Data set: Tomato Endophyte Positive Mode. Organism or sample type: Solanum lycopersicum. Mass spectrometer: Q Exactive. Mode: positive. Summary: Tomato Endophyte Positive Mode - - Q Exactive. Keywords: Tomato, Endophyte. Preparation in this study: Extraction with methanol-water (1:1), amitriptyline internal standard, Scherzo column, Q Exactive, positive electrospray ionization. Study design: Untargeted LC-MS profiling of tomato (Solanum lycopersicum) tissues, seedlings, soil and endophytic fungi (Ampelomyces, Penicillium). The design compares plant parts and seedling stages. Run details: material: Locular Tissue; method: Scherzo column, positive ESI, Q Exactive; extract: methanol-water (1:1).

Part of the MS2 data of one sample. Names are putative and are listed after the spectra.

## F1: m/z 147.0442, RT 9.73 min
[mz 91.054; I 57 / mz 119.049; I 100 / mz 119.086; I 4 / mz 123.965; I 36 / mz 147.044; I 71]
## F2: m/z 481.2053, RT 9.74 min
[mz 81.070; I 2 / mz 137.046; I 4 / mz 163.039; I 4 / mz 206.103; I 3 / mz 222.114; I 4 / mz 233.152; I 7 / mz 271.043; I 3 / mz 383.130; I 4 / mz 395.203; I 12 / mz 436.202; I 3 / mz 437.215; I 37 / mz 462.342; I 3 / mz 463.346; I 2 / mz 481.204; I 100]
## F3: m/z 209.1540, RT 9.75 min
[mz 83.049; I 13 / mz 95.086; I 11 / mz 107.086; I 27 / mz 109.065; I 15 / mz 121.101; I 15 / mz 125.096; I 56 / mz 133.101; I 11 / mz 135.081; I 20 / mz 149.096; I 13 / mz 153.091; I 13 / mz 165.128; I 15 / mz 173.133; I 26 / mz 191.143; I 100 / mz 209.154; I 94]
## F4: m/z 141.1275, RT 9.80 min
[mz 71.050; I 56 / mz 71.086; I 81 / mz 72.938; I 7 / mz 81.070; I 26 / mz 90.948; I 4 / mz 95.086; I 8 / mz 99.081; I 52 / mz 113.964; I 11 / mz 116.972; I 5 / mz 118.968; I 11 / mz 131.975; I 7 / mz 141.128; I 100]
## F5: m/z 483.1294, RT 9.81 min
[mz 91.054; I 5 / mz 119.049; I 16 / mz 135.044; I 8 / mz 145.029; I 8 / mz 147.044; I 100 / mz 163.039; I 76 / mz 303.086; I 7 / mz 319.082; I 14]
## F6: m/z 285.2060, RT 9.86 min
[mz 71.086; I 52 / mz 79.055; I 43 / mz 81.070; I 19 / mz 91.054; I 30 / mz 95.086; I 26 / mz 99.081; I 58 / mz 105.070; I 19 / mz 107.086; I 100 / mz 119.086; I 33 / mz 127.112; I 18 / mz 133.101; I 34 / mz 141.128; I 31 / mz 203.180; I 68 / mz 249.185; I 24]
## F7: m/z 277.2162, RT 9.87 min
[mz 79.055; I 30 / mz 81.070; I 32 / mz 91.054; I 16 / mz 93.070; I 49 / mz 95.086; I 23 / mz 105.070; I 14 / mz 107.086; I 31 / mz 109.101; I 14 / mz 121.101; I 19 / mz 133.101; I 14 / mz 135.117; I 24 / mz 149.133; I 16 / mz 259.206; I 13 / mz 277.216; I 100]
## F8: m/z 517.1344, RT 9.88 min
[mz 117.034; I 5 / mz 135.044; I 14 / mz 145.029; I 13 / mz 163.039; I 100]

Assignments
F1 (147.0442): The ion is C9H7O2+.
Peak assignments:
  m/z 91.054 C7H7+ (C2O2 lost)
  m/z 119.049 C8H7O+ (CO lost)
  m/z 147.044 precursor
F2 (481.2053): Ion C22H34NaO10+, likely [M+Na]+ of C22H34O10; structure open.
Peak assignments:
  m/z 81.070 C6H9+
  m/z 163.039 C9H7O3+
  m/z 233.152 C13H22NaO2+
  m/z 271.043 C9H12NaO8+
  m/z 395.203 C19H32NaO7+ (C3H2O3 lost)
  m/z 437.215 C21H34NaO8+ (CO2 lost)
  m/z 481.204 precursor
F3 (209.1540): The ion is C13H21O2+.
Peak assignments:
  m/z 83.049 C5H7O+
  m/z 95.086 C7H11+
  m/z 107.086 C8H11+
  m/z 109.065 C7H9O+
  m/z 121.101 C9H13+ (C4H8O2 lost)
  m/z 125.096 C8H13O+ (C5H8O lost)
  m/z 133.101 C10H13+ (C3H8O2 lost)
  m/z 135.081 C9H11O+ (C4H10O lost)
  m/z 149.096 C10H13O+ (C3H8O lost)
  m/z 153.091 C9H13O2+ (C4H8 lost)
  m/z 165.128 C11H17O+ (C2H4O lost)
  m/z 173.133 C13H17+ (2 H2O lost)
  m/z 191.143 C13H19O+ (H2O lost)
  m/z 209.154 precursor
F4 (141.1275): The ion is C9H17O+. Co-elutes with F6, which gives this ion as a fragment: possibly formed in the source.
Peak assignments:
  m/z 71.050 C4H7O+ (C5H10 lost)
  m/z 71.086 C5H11+ (C4H6O lost)
  m/z 81.070 C6H9+ (C3H8O lost)
  m/z 95.086 C7H11+ (C2H6O lost)
  m/z 99.081 C6H11O+ (C3H6 lost)
  m/z 141.128 precursor
F5 (483.1294): Level 3: related to the [M+H-H2O]+ ion of 4-Caffeoyl-5-feruloylquinic acid, COc1cc(C=CC(=O)OC2CC(O)(C(=O)O)CC(O)C2OC(=O)C=Cc2ccc(O)c(O)c2)ccc1O, with -CH2O (-30.0106 Da). Ion formula C25H23O10+. The link is tentative.
Peak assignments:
  m/z 135.044 C8H7O2+
  m/z 145.029 C9H5O2+
  m/z 147.044 C9H7O2+
  m/z 163.039 C9H7O3+
  m/z 303.086 C16H15O6+
  m/z 319.082 C16H15O7+
F6 (285.2060): Ion C16H29O4+, likely [M+H]+ of C16H28O4; structure open.
Peak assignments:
  m/z 71.086 C5H11+
  m/z 79.055 C6H7+
  m/z 81.070 C6H9+
  m/z 91.054 C7H7+
  m/z 95.086 C7H11+
  m/z 99.081 C6H11O+
  m/z 105.070 C8H9+
  m/z 107.086 C8H11+
  m/z 119.086 C9H11+
  m/z 127.112 C8H15O+
  m/z 133.101 C10H13+
  m/z 141.128 C9H17O+
  m/z 203.180 C15H23+ (CH6O4 lost)
  m/z 249.185 C16H25O2+ (2 H2O lost)
F7 (277.2162): The ion is C18H29O2+. Possibly formed in the source.
Peak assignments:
  m/z 79.055 C6H7+
  m/z 81.070 C6H9+
  m/z 91.054 C7H7+
  m/z 93.070 C7H9+
  m/z 95.086 C7H11+
  m/z 105.070 C8H9+
  m/z 107.086 C8H11+
  m/z 109.101 C8H13+
  m/z 121.101 C9H13+
  m/z 133.101 C10H13+
  m/z 135.117 C10H15+
  m/z 149.133 C11H17+
  m/z 259.206 C18H27O+ (H2O lost)
  m/z 277.216 precursor
F8 (517.1344): Isochlorogenic acid A, O=C(C=Cc1ccc(O)c(O)c1)OC1CC(O)(C(=O)O)CC(OC(=O)C=Cc2ccc(O)c(O)c2)C1O or a close isomer (C25H24O12, [M+H]+). Likely class: Organooxygen compounds.
Ranked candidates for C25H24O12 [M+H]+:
  Isochlorogenic acid A, O=C(C=Cc1ccc(O)c(O)c1)OC1CC(O)(C(=O)O)CC(OC(=O)C=Cc2ccc(O)c(O)c2)C1O 42%
  3,4-di-O-caffeoylquinic acid, O=C(C=Cc1ccc(O)c(O)c1)OC1CC(O)(C(=O)O)CC(O)C1OC(=O)C=Cc1ccc(O)c(O)c1 17%
  Cynarin, O=C(C=Cc1ccc(O)c(O)c1)OC1CC(OC(=O)C=Cc2ccc(O)c(O)c2)(C(=O)O)CC(O)C1O 13%
  1,4-Dicaffeoylquinic acid, O=C(C=Cc1ccc(O)c(O)c1)OC1C(O)CC(OC(=O)C=Cc2ccc(O)c(O)c2)(C(=O)O)CC1O 6%
  not listed 22%
Peak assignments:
  m/z 117.034 C8H5O+
  m/z 135.044 C8H7O2+
  m/z 145.029 C9H5O2+
  m/z 163.039 C9H7O3+
